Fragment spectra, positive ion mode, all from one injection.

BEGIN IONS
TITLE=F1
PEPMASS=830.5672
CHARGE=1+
830.5677 647 C46H82NNaO8P+ (precursor)
774.5110 156
773.5084 453 C43H75NaO8P+ loss of C3H7N
772.5012 207 C43H74NaO8P+•
771.4949 409 C43H73NaO8P+ loss of C3H9N
651.5251 87
650.5188 173
649.5161 472
648.5057 216
647.5012 485
627.5349 92 C41H71O4+
184.0730 999
146.9816 715 C2H5NaO4P+
86.0972 101 C5H12N+
END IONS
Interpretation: The ion is C46H82NNaO8P+. Class: Glycerophospholipids. RT 562 s.

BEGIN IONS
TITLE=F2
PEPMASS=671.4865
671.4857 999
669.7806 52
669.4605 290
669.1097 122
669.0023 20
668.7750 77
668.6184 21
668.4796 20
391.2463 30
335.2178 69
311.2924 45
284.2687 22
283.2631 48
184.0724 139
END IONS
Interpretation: No confident match or formula. RT 563 s.

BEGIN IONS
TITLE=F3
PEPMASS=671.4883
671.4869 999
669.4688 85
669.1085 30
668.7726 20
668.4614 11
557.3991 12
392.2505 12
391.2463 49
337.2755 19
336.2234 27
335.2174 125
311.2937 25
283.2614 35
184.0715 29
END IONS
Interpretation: Unknown. RT 568 s.

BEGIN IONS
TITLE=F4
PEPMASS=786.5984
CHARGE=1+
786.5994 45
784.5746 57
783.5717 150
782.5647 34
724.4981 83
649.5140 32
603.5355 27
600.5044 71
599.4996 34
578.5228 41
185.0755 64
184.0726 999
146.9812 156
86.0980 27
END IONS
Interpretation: The ion is C44H85NO8P+. RT 580 s.

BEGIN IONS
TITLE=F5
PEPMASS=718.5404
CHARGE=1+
716.8048 152
716.5123 85
715.5151 199
647.4850 74
579.5283 79
578.5183 458
577.5175 993 C37H69O4+ loss of C2H8NO4P
339.2910 84
308.2955 60
282.2754 53
265.2499 76
239.2354 91
185.0780 61
184.0724 999
END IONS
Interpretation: The ion is C39H77NO8P+. RT 590 s.

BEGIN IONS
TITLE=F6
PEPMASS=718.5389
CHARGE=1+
718.5422 50 C39H77NO8P+ (precursor)
716.7977 117
716.5067 124
715.5054 282
579.5274 101
578.5248 519 C33H73NO4P+ loss of C6H4O4
577.5186 999 C37H69O4+ loss of C2H8NO4P
574.4869 81
339.2860 50
313.2762 53
282.2787 50 C18H36NO+
265.2526 73 C18H33O+
239.2391 61
184.0725 841
END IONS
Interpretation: The ion is C39H77NO8P+. Class: Glycerophospholipids. RT 592 s.

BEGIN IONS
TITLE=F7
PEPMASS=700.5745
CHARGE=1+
698.5675 137
698.5076 165
697.5020 379
697.4377 60
682.5636 75
521.5175 58
520.5115 121
502.4975 42 C34H64NO+ loss of C6H14O7
282.2772 107
265.2727 181
264.2677 999 C18H34N+
252.2710 58
226.9521 80
184.0721 253
END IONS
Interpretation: Lipid: HexCer 18:1;O2/16:0 (C40H77NO8, [M+H]+). RT 596 s.

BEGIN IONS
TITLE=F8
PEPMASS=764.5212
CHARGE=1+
762.4963 82
761.5059 81
761.1828 80
627.5338 123 C41H71O4+ loss of C2H4NO4P
625.5131 111
624.5076 522
623.5023 999 C41H67O4+ loss of C2H8NO4P
385.2739 87 C25H37O3+
313.2761 84
226.9498 86
185.0746 113
184.0722 979
164.0067 97
120.9666 94
END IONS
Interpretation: The ion is C43H75NO8P+. Class: Glycerophospholipids. RT 610 s.

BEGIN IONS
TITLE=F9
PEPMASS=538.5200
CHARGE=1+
520.5067 33
283.2815 38
282.2783 171 C18H36NO+
265.2718 198
264.2679 999 C18H34N+
256.2632 24
253.2712 22
252.2676 118 C17H34N+
END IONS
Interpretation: ceramide; Cer 18:1;O2/16:0; C34H67NO3; [M+H]+. RT 650 s.

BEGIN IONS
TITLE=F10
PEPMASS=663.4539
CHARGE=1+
663.4536 196 C42H64O4P+ (precursor)
609.3958 40
608.3942 151
607.3922 432 C38H56O4P+ loss of C4H8
553.3327 53
552.3317 309
551.3287 748 C34H48O4P+ loss of C8H16
497.2726 51
496.2690 331
495.2656 999 C30H40O4P+ loss of C12H24
495.1729 23
440.2057 75
439.2029 254 C26H32O4P+
383.1390 60 C22H24O4P+
END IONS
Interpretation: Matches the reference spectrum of Tris(2,4-di-tert-butylphenyl)phosphate. Formula C42H63O4P, ion [M+H]+, structure c1(C(C)(C)C)cc(C(C)(C)C)ccc1OP(=O)(Oc1ccc(C(C)(C)C)cc1C(C)(C)C)Oc1ccc(C(C)(C)C)cc1C(C)(C)C. Isomers are not excluded. Belongs to Organic phosphoric acids and derivatives. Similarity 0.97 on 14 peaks. RT 679 s.

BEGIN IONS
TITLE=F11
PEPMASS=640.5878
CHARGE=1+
640.5883 306 C39H78NO5+ (precursor)
312.2978 60
311.2932 271 C20H39O2+
285.2663 22
284.2650 202
283.2621 999 C18H35O2+
265.9659 22
256.2367 63
255.2312 301 C16H31O2+
226.9523 21
158.9651 20
129.9851 26
END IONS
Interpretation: Tentative composition C39H78NO5+. RT 721 s.

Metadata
Organism: Mus musculus
Mass spectrometer: impact
Preparation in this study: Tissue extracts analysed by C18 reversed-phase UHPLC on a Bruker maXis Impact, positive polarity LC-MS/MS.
Method: C18 RP-UHPLC positive maXis Impact
Material: uterus
Treatment: Candida colonization
Tags: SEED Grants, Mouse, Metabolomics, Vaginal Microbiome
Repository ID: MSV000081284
